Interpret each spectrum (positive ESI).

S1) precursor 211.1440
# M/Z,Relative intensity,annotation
55.019,3,C3H3O+
91.915,4,
128.951,7,
151.123,40,C9H15N2+ (loss of C2H4O2)
193.134,58,C11H17N2O+ (loss of H2O)
211.144,100,precursor
ID: C11H19N2O2+; most likely C11H18N2O2 as [M+H]+. No structure assigned. Estimated probability 0.99. Retention 1.1 min.

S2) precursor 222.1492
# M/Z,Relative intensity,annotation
55.055,13,C4H7+
58.066,12,C3H8N+
83.049,7,C5H7O+
101.060,9,C5H9O2+
119.049,14,C8H7O+
122.097,62,C8H12N+
123.091,9,
130.074,8,
155.898,6,
162.104,6,C11H14O+•
163.039,7,
163.123,12,
176.108,8,C11H14NO+ (loss of C2H6O)
183.978,6,
222.149,100,precursor
ID: Composition C13H20NO2+; not identified further. Estimated probability 0.95. Retention 1.1 min.

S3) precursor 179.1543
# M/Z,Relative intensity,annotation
56.965,8,
58.066,23,C3H8N+
63.951,5,
71.086,27,C5H11+
91.054,7,C7H7+ (loss of C4H12N2)
92.123,5,
96.938,6,
97.992,11,
109.076,100,C6H9N2+ (loss of C5H10)
109.144,6,
113.964,6,
119.049,23,
123.092,13,C7H11N2+ (loss of C4H8)
138.056,6,
140.952,9,
155.975,22,
179.154,94,precursor
ID: Composition C11H19N2+; not identified further. Estimated probability 0.99. Retention 1.1 min.

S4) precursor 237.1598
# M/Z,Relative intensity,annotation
55.055,27,C4H7+
70.065,5,C4H8N+
83.049,20,C5H7O+
90.977,7,
101.060,65,C5H9O2+
120.081,20,C8H10N+
137.107,100,C8H13N2+
174.956,4,
208.019,6,
209.064,5,
237.160,99,precursor
ID: Composition C13H21N2O2+; not identified further. Estimated probability 0.98. Retention 1.3 min.

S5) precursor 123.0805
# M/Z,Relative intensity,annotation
53.039,3,C4H5+ (loss of C4H6O)
67.055,26,C5H7+ (loss of C3H4O)
70.013,4,
79.018,5,C5H3O+ (loss of C3H8)
79.055,26,C6H7+ (loss of C2H4O)
81.034,3,C5H5O+ (loss of C3H6)
81.070,16,C6H9+ (loss of C2H2O)
95.049,16,C6H7O+ (loss of C2H4)
95.086,35,C7H11+ (loss of CO)
97.008,11,
100.025,13,
105.070,5,C8H9+ (loss of H2O)
111.966,3,
116.893,3,
123.081,100,precursor
ID: Composition C8H11O+; not identified further. Estimated probability 1.00. Retention 1.5 min.

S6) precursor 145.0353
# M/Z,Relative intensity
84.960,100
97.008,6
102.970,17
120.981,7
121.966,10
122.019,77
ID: Unassigned. Retention 1.7 min.

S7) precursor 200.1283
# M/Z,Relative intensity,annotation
72.081,11,C4H10N+
74.097,37,C4H12N+
75.027,6,
84.081,6,C5H10N+
86.097,7,C5H12N+
93.070,6,C7H9+
100.076,11,C5H10NO+
110.097,9,C7H12N+ (loss of C3H6O3)
128.951,29,
131.974,7,
135.946,6,
146.962,18,
155.975,20,
158.962,7,
177.957,25,
182.118,100,C10H16NO2+ (loss of H2O)
183.121,6,
200.129,89,precursor
ID: Composition C10H18NO3+; not identified further. Estimated probability 0.99. Retention 1.9 min.

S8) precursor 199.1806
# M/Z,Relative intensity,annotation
72.081,14,C4H10N+
74.097,100,C4H12N+
86.096,8,C5H12N+
100.076,34,C5H10NO+ (loss of C6H13N)
109.039,6,
119.000,5,
127.087,7,C6H11N2O+ (loss of C5H12)
128.951,10,
146.962,7,
153.956,7,
182.118,27,
199.181,51,precursor
ID: C11H23N2O+; most likely C11H22N2O as [M+H]+. No structure assigned. Class: Organic carbonic acids and derivatives. Estimated probability 0.94. Retention 1.9 min.
Candidates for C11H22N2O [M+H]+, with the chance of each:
- 0.17 3-cyclohexyl-1,1-diethylurea, CCN(CC)C(=O)NC1CCCCC1
- 0.83 something else

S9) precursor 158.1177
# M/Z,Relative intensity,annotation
55.055,8,C4H7+
55.935,2,
57.034,2,C3H5O+
69.070,17,C5H9+ (loss of C3H7NO2)
70.066,2,C4H8N+ (loss of C4H8O2)
95.086,2,C7H11+ (loss of CH5NO2)
97.065,43,C6H9O+ (loss of C2H7NO)
97.101,11,C7H13+ (loss of CH3NO2)
112.112,2,C7H14N+ (loss of CH2O2)
117.960,3,
125.003,3,
128.951,2,
140.107,4,C8H14NO+ (loss of H2O)
158.118,100,precursor
ID: Composition C8H16NO2+; not identified further. Estimated probability 1.00. Retention 2.0 min.

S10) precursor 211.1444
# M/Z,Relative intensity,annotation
97.065,6,C6H9O+
97.076,7,C5H9N2+
128.951,8,
143.108,6,
150.091,7,C9H12NO+ (loss of C2H7NO)
166.123,8,C10H16NO+ (loss of CH3NO)
193.134,98,C11H17N2O+ (loss of H2O)
211.145,100,precursor
ID: C11H19N2O2+; most likely C11H18N2O2 as [M+H]+. No structure assigned. Estimated probability 0.89. Retention 2.0 min.

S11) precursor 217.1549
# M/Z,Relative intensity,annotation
72.081,9,C4H10N+
84.960,4,
86.097,87,C5H12N+
90.865,4,
140.168,4,
146.118,100,C7H16NO2+ (loss of C3H5NO)
157.134,21,C8H17N2O+ (loss of C2H4O2)
ID: C10H21N2O3+; most likely C10H20N2O3 as [M+H]+. No structure assigned. Class: Carboxylic acids and derivatives. Estimated probability 0.99. Retention 2.0 min.

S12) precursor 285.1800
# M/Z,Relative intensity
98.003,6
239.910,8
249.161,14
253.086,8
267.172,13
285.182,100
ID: Unknown. Retention 2.0 min.

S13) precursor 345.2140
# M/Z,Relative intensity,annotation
72.081,51,C4H10N+
86.097,17,C5H12N+
127.087,9,C6H11N2O+
141.103,22,C7H13N2O+
152.071,7,C8H10NO2+
169.097,21,C8H13N2O2+
186.124,100,C8H16N3O2+
200.140,5,C9H18N3O2+
214.119,22,C9H16N3O3+
311.160,4,
ID: C15H29N4O5+; most likely C15H28N4O5 as [M+H]+. No structure assigned. Estimated probability 0.97. Retention 2.1 min.
Candidates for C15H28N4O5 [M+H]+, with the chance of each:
- 0.11 Asn-Val-Ile, CCC(C)C(NC(=O)C(NC(=O)C(N)CC(N)=O)C(C)C)C(=O)O
- 0.05 Asn-Val-Leu, CC(C)CC(NC(=O)C(NC(=O)C(N)CC(N)=O)C(C)C)C(=O)O
- 0.84 something else

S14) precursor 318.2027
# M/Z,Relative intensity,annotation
60.045,8,C2H6NO+
72.081,24,C4H10N+
86.097,7,C5H12N+
87.056,10,C3H7N2O+
114.092,11,C6H12NO+
159.113,100,C7H15N2O2+
187.108,20,C8H15N2O3+
ID: C14H28N3O5+; most likely C14H27N3O5 as [M+H]+. No structure assigned. Class: Carboxylic acids and derivatives. Estimated probability 1.00. Retention 2.1 min.
Candidates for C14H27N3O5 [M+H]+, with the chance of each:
- 0.15 Ser-Val-Leu, CC(C)CC(NC(=O)C(NC(=O)C(N)CO)C(C)C)C(=O)O
- 0.12 Ser-Val-Ile, CCC(C)C(NC(=O)C(NC(=O)C(N)CO)C(C)C)C(=O)O
- 0.73 something else

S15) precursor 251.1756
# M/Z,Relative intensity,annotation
71.086,9,C5H11+
84.960,4,
135.092,29,C8H11N2+
163.087,34,C9H11N2O+ (loss of C5H12O)
172.848,2,
181.097,29,C9H13N2O2+ (loss of C5H10)
204.140,3,C13H18NO+ (loss of CH5NO)
204.934,3,
232.929,5,
251.176,100,precursor
ID: C14H23N2O2+; most likely C14H22N2O2 as [M+H]+. No structure assigned. Class: Benzene and substituted derivatives. Estimated probability 0.90. Retention 2.1 min.

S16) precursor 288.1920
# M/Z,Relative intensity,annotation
72.081,32,C4H10N+
86.097,23,C5H12N+
90.977,10,
129.102,100,C6H13N2O+
132.102,13,C6H14NO2+
157.098,25,C7H13N2O2+
ID: C13H26N3O4+; most likely C13H25N3O4 as [M+H]+. No structure assigned. Class: Carboxylic acids and derivatives. Estimated probability 1.00. Retention 2.1 min.
Candidates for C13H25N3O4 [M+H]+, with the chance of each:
- 0.32 Gly-Val-Leu, CC(C)CC(NC(=O)C(NC(=O)CN)C(C)C)C(=O)O
- 0.07 Gly-Val-Ile, CCC(C)C(NC(=O)C(NC(=O)CN)C(C)C)C(=O)O
- 0.61 something else

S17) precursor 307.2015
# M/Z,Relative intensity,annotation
122.097,40,C8H12N+
164.107,13,C10H14NO+
182.118,100,C10H16NO2+
247.182,18,C15H23N2O+ (loss of C2H4O2)
307.200,6,precursor
ID: Ion formula probably C17H27N2O3+. Estimated probability 0.51. Retention 2.1 min.

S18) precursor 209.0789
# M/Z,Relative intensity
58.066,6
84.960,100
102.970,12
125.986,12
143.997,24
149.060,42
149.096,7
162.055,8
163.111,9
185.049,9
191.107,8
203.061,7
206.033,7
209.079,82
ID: No annotation. Retention 2.2 min.

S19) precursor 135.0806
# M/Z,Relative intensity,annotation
55.018,15,C3H3O+ (loss of C6H8)
67.055,2,C5H7+ (loss of C4H4O)
75.936,2,
79.055,24,C6H7+ (loss of C3H4O)
91.054,19,C7H7+ (loss of C2H4O)
93.070,14,C7H9+ (loss of C2H2O)
105.070,8,C8H9+ (loss of CH2O)
107.049,10,C7H7O+ (loss of C2H4)
107.086,14,C8H11+ (loss of CO)
117.070,10,C9H9+ (loss of H2O)
135.081,100,precursor
ID: Composition C9H11O+; not identified further. Estimated probability 1.00. Retention 2.2 min.
Candidates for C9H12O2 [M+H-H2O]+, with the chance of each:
- 0.05 3a-hydroxy-5,6,7,7a-tetrahydro-4H-inden-1-one, O=C1C=CC2(O)CCCCC12
- 0.03 7-hydroxy-3a,4,5,6,7,7a-hexahydroinden-1-one, O=C1C=CC2CCCC(O)C12
- 0.03 3-(cyclohexen-1-yl)prop-2-enoic acid, O=C(O)C=CC1=CCCCC1
- 0.89 something else

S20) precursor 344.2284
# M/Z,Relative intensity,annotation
72.081,22,
89.060,100,C4H9O2+
133.086,57,C6H13O3+
177.112,13,C8H17O4+
214.119,5,
327.201,21,C14H31O8+ (loss of NH3)
ID: Composition C14H34NO8+; not identified further. Class: Organooxygen compounds. Estimated probability 1.00. Retention 2.2 min.

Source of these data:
Organism or sample type: Rattus norvegicus
Acquired on: Q Exactive
Preparation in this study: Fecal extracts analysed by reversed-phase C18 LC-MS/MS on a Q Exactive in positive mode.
Treatment: prebiotic diet
Setting: normal light-dark cycle
Material: feces
Study: ONR Primary - Rat - fecal
